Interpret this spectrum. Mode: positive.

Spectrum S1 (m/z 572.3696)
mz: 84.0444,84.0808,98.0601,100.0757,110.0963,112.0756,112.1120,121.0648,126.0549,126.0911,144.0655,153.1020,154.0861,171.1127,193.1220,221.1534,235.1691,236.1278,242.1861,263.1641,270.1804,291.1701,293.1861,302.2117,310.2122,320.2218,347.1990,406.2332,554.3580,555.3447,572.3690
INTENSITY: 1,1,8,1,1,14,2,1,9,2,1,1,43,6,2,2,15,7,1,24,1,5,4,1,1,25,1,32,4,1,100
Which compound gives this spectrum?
Peaks explained: 406.2332 C21H32N3O5+, 154.0861 C8H12NO2+. Ion C32H50N3O6+, likely [M+H]+ of C32H49N3O6; structure open. Confidence 0.73. tR 230 s.

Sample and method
Organism: Tunicata
Instrument: 6545 Q-TOF LC/MS
Preparation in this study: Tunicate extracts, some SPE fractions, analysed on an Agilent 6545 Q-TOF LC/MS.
Material: tunicate
Method: Agilent 6545 Q-TOF LC/MS
Project: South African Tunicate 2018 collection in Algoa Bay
